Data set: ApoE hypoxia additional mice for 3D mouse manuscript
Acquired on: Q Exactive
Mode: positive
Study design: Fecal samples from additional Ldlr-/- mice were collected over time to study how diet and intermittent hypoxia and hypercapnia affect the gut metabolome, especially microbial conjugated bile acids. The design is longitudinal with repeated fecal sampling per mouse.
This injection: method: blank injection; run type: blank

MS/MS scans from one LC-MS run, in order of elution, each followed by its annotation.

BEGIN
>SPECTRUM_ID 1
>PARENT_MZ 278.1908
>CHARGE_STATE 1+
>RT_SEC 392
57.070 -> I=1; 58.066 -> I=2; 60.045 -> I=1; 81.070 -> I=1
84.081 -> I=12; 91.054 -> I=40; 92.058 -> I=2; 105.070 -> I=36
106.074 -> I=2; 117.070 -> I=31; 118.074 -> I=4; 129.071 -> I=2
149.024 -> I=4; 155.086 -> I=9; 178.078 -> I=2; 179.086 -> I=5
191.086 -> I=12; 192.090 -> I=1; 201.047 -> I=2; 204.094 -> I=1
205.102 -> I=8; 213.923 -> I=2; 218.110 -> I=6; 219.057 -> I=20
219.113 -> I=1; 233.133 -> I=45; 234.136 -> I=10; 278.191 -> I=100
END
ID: Ion formula C20H24N+; adduct and structure open. Likely class: Dibenzocycloheptenes. Confidence 1.00.

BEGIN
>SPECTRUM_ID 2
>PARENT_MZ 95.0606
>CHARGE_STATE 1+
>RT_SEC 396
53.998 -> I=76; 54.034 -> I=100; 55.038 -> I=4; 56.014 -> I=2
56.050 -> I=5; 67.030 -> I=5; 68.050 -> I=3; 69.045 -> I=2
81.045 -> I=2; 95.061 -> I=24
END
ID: Ion formula C5H7N2+; adduct and structure open. Confidence 1.00.

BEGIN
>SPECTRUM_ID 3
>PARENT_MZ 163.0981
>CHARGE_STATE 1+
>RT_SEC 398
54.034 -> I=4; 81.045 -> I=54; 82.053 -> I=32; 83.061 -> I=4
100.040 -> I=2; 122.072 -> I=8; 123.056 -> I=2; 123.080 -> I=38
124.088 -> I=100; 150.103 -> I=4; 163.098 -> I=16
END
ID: Ion formula C8H11N4+; adduct and structure open. Confidence 0.94.

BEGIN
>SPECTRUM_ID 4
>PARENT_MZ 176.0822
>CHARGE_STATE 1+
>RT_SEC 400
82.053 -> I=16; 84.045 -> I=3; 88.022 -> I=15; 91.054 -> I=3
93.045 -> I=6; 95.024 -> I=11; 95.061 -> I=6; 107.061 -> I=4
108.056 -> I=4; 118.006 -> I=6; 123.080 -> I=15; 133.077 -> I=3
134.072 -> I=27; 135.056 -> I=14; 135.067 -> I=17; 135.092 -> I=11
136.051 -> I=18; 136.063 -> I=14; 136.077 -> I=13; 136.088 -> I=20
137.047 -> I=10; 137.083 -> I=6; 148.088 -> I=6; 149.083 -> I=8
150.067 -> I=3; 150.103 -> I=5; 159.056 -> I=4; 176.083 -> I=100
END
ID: Ion formula C9H10N3O+; adduct and structure open. Confidence 0.94.

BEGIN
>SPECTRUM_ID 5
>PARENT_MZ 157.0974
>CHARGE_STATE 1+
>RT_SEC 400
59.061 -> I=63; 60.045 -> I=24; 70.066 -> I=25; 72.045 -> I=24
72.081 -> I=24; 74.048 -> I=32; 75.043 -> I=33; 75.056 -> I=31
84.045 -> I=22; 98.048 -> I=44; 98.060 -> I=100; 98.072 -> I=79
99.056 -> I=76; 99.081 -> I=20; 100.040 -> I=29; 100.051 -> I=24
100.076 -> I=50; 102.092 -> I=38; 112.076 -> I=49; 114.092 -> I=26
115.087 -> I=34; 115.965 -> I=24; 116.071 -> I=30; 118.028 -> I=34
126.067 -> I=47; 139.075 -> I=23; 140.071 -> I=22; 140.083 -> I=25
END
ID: Ion formula C7H13N2O2+; adduct and structure open. Confidence 0.99.

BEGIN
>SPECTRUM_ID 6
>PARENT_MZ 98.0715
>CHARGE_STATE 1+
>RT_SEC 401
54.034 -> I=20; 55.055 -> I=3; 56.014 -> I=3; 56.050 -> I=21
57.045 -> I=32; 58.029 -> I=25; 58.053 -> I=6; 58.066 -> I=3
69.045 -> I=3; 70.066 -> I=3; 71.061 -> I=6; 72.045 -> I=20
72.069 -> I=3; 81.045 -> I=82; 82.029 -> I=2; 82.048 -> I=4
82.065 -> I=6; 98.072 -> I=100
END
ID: Ion formula C4H8N3+; adduct and structure open. Confidence 1.00.

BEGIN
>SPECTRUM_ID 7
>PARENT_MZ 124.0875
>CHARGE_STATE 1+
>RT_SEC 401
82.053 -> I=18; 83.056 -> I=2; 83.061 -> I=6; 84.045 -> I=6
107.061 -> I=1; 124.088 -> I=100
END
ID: Ion formula C6H10N3+; adduct and structure open. Confidence 1.00.

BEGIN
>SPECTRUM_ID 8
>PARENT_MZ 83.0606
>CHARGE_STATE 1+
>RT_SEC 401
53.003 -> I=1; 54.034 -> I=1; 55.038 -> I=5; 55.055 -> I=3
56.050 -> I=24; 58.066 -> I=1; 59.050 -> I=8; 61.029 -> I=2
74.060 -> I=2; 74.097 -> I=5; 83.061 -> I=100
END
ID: Likely formula C4H6N2 ([M+H]+, ion C4H7N2+). Confidence 0.98.
Structure candidates for C4H6N2 [M+H]+, most likely first: 1-Methylimidazole, Cn1ccnc1 36%; 4-methylimidazole, Cc1cnc[nH]1 7%; not listed 57%

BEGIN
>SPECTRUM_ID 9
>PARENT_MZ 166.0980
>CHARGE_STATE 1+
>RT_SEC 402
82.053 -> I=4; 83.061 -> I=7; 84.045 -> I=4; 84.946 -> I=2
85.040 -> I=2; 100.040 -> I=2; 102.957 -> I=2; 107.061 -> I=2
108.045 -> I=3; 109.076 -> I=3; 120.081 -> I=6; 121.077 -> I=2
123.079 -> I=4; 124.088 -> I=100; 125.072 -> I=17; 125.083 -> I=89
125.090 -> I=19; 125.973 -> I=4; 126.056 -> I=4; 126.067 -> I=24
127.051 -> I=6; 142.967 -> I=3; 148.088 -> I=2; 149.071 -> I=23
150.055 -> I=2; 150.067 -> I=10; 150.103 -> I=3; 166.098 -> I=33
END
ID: Ion formula C8H12N3O+; adduct and structure open. Confidence 0.96.

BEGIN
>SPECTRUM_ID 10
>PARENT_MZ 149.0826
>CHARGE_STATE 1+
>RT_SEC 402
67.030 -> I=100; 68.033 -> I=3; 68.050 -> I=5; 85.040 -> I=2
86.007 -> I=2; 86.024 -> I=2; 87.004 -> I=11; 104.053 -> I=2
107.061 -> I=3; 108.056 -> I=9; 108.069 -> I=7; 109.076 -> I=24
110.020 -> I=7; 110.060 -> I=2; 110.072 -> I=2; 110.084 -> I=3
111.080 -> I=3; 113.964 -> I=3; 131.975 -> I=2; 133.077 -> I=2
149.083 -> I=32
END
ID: Ion formula C7H9N4+; adduct and structure open. Confidence 0.99.
Structure candidates for C7H8N4 [M+H]+, most likely first: (2,6-dimethylpyrimidin-4-yl)cyanamide, Cc1cc(NC#N)nc(C)n1 8%; Cc1nc(C)nc(CC#N)n1 (in silico) 3%; not listed 89%

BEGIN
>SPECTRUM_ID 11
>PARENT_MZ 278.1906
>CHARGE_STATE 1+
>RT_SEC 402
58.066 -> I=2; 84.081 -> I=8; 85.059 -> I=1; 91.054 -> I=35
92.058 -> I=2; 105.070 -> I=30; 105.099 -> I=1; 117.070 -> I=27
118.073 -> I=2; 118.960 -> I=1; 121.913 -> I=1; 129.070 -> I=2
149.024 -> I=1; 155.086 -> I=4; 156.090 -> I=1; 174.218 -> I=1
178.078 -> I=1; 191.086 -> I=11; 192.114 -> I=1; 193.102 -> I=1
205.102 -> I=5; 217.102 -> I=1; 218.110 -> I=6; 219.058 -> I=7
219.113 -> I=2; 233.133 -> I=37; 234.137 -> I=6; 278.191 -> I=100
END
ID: Ion formula C20H24N+; adduct and structure open. Likely class: Dibenzocycloheptenes. Confidence 1.00.

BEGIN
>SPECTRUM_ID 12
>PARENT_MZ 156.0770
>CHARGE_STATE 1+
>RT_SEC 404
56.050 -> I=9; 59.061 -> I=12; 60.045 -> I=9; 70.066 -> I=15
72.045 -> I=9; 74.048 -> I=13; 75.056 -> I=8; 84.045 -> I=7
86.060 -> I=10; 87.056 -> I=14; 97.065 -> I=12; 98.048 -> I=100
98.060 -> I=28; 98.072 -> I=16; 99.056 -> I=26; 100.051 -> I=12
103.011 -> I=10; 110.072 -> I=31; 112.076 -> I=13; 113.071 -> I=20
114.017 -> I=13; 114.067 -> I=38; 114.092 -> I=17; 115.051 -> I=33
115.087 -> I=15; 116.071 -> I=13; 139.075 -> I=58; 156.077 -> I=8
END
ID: Ion formula C6H10N3O2+; adduct and structure open. Confidence 0.99.

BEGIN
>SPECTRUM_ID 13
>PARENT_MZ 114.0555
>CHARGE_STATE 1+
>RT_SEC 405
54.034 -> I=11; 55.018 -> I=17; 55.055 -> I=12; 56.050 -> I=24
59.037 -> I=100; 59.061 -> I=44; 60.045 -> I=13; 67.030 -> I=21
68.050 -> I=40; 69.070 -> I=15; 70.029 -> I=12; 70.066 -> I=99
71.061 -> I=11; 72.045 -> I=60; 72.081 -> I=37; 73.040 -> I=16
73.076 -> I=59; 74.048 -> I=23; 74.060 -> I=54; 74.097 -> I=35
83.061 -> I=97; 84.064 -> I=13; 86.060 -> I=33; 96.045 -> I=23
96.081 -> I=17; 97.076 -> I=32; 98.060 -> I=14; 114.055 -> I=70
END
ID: Ion formula C5H8NO2+; adduct and structure open. Confidence 0.97.

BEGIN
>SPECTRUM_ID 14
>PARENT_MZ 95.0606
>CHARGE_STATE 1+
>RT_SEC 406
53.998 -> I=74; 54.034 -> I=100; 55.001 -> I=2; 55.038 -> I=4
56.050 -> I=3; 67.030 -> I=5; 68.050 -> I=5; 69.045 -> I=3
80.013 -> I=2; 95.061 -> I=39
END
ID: Ion formula C5H7N2+; adduct and structure open. Confidence 1.00.

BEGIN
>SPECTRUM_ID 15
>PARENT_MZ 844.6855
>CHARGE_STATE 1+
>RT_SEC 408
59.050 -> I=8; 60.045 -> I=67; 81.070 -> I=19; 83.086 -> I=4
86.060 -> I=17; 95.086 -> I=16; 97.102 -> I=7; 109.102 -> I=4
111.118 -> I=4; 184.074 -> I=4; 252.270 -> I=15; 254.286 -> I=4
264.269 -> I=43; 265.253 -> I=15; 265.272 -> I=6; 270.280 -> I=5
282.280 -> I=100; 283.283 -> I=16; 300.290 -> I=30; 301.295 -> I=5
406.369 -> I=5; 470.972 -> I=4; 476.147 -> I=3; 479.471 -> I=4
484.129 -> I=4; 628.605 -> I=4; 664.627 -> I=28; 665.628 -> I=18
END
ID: Likely formula C48H93NO10 ([M+H]+, ion C48H94NO10+). Confidence 0.95.

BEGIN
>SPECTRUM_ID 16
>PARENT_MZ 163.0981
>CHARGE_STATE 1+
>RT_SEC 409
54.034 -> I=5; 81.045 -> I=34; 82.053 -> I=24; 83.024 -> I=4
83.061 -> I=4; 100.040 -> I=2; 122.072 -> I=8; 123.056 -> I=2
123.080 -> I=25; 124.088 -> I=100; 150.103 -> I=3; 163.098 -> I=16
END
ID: Ion formula C8H11N4+; adduct and structure open. Confidence 0.94.

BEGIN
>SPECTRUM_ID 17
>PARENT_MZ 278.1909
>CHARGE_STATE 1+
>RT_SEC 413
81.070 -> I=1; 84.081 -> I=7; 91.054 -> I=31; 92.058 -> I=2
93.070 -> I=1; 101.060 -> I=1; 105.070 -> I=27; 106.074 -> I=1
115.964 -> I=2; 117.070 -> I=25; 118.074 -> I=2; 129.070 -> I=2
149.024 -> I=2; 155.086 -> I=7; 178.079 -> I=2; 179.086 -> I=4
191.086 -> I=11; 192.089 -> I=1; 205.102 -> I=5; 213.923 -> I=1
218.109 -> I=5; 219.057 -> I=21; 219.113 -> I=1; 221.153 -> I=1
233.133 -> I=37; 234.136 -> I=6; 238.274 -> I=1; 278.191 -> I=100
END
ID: Ion formula C20H24N+; adduct and structure open. Likely class: Dibenzocycloheptenes. Confidence 1.00.

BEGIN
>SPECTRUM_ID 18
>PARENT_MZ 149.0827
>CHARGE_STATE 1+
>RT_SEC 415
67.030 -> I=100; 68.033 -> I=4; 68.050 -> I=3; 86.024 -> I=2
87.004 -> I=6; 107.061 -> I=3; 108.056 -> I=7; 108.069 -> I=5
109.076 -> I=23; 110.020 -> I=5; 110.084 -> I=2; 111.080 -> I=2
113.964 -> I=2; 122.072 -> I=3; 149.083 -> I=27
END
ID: Ion formula C7H9N4+; adduct and structure open. Confidence 0.99.

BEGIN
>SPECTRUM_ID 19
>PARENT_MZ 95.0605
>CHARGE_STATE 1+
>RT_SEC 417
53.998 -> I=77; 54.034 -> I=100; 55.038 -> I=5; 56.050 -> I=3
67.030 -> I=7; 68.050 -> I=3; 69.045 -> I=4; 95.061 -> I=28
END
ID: Ion formula C5H7N2+; adduct and structure open. Confidence 1.00.

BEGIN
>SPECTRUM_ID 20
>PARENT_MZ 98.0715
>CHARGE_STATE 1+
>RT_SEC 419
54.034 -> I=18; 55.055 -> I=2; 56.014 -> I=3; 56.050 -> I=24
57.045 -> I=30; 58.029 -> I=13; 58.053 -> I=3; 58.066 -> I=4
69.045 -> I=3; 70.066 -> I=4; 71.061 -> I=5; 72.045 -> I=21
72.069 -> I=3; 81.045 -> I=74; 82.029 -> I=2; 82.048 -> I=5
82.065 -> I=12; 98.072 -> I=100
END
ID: Ion formula C4H8N3+; adduct and structure open. Confidence 1.00.

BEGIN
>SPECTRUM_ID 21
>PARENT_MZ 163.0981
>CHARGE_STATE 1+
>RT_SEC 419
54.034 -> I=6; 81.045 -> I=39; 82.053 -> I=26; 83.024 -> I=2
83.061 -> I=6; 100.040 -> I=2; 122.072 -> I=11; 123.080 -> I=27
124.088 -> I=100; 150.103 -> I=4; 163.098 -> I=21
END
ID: Ion formula C8H11N4+; adduct and structure open. Confidence 0.94.

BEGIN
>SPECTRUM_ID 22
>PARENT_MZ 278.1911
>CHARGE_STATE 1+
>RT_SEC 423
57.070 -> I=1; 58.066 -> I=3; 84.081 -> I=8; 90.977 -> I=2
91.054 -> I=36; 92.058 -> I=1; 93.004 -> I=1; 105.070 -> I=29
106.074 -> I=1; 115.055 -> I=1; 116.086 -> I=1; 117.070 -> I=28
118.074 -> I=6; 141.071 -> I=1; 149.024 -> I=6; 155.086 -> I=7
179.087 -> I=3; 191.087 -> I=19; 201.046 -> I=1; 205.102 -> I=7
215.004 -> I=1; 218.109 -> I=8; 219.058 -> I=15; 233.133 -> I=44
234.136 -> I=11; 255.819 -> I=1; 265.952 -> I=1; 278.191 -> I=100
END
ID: Ion formula C20H24N+; adduct and structure open. Likely class: Dibenzocycloheptenes. Confidence 1.00.
